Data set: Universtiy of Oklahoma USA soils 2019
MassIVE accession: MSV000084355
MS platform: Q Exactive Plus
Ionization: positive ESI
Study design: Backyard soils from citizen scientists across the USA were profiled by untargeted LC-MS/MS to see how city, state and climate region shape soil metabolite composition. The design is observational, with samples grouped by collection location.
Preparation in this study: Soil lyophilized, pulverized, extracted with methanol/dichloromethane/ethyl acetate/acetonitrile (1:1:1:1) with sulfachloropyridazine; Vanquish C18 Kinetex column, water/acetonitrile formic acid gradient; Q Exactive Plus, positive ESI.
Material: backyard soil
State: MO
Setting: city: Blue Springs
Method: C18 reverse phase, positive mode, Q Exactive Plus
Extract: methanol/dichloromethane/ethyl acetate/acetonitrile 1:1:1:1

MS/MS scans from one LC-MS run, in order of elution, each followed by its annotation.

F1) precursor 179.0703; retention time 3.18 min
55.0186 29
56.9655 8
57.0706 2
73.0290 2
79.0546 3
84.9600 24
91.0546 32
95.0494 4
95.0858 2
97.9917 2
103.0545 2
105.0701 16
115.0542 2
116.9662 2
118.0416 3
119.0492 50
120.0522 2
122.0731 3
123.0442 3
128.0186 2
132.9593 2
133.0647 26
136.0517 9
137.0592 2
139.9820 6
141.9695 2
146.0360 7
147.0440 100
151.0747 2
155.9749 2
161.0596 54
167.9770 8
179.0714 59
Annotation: Level 2: Coniferyl aldehyde | C10H10O3 | [M+H]+ | Oc1ccc(C=CC=O)cc1OC.
Peak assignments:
55.0186 C3H3O+
91.0546 C7H7+ benzyl/tropylium
95.0494 C6H7O+ (C4H4O2 lost)
103.0545 C8H7+ (C2H4O3 lost)
105.0701 C8H9+ (C2H2O3 lost)
115.0542 C9H7+ (CH2O2 + H2O lost)
119.0492 C8H7O+ (C2H4O2 lost)
123.0442 C7H7O2+ (C3H4O lost)
133.0647 C9H9O+ (CH2O2 lost)
137.0592 C8H9O2+ (C2H2O lost)
147.0440 C9H7O2+ coumaroyl acylium
151.0747 C9H11O2+ (CO lost)
161.0596 C10H9O2+ (H2O lost)
179.0714 precursor

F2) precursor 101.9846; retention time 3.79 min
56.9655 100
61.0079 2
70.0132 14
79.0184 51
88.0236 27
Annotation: Unknown.

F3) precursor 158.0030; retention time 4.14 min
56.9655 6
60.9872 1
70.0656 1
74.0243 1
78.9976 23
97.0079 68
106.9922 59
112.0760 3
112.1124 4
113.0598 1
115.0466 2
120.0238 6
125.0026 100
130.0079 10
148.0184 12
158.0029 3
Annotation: No confident match or formula.

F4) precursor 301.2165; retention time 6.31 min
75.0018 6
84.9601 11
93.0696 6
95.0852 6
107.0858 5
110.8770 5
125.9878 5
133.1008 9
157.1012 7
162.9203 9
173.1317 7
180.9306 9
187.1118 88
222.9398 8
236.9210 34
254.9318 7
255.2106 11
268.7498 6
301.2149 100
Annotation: Ion formula C20H29O2+; adduct and structure open.
Peak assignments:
93.0696 C7H9+
95.0852 C7H11+
107.0858 C8H11+
133.1008 C10H13+
157.1012 C12H13+
187.1118 C13H15O+
255.2106 C19H27+ (CH2O2 lost)
301.2149 precursor

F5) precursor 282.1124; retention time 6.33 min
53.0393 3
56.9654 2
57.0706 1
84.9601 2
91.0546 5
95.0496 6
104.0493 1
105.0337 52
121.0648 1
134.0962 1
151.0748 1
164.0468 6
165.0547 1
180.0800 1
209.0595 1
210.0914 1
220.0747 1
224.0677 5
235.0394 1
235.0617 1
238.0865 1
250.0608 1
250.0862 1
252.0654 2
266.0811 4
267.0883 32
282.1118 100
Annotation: C17H16NO3+; most likely C17H15NO3 as [M+H]+. No structure assigned.
Possible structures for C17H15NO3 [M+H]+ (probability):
5-(2,5-dimethoxyphenyl)-2-phenyl-1,3-oxazole, COc1ccc(OC)c(-c2cnc(-c3ccccc3)o2)c1 (9%)
5-(2,4-dimethoxyphenyl)-2-phenyl-1,3-oxazole, COc1ccc(-c2cnc(-c3ccccc3)o2)c(OC)c1 (7%)
none of these (84%)
Peak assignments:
53.0393 C4H5+
91.0546 C7H7+
95.0496 C6H7O+
105.0337 C7H5O+
164.0468 C9H8O3+•
266.0811 C16H12NO3+ (CH4 lost)
267.0883 C16H13NO3+•
282.1118 precursor

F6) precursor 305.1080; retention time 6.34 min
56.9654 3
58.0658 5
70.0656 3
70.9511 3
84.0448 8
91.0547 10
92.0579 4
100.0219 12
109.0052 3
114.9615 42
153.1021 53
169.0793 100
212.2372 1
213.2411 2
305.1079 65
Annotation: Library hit: diazinon; C12H21N2O3PS; [M+H]+; CCOP(=S)(OCC)Oc1cc(C)nc(C(C)C)n1.
Peak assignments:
70.0656 C4H8N+
100.0219 C4H6NS+
109.0052 C2H6O3P+
114.9615 H4O3PS+
169.0793 C8H13N2S+
305.1079 precursor

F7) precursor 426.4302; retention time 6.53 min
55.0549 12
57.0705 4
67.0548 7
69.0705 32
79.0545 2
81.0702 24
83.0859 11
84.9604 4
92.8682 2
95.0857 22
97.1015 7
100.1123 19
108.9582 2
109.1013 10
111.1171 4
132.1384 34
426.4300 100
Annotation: Tentative composition C27H56NO2+.
Peak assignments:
55.0549 C4H7+
57.0705 C4H9+
67.0548 C5H7+
69.0705 C5H9+
79.0545 C6H7+
81.0702 C6H9+
83.0859 C6H11+
95.0857 C7H11+
97.1015 C7H13+
100.1123 C6H14N+
109.1013 C8H13+
111.1171 C8H15+
132.1384 C7H18NO+
426.4300 precursor

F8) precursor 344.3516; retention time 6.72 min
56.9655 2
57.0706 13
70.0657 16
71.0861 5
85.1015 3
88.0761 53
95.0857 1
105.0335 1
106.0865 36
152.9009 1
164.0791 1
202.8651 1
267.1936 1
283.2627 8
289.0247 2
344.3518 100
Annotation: Ion formula C21H46NO2+; adduct and structure open.
Peak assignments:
57.0706 C4H9+
71.0861 C5H11+
85.1015 C6H13+
344.3518 precursor
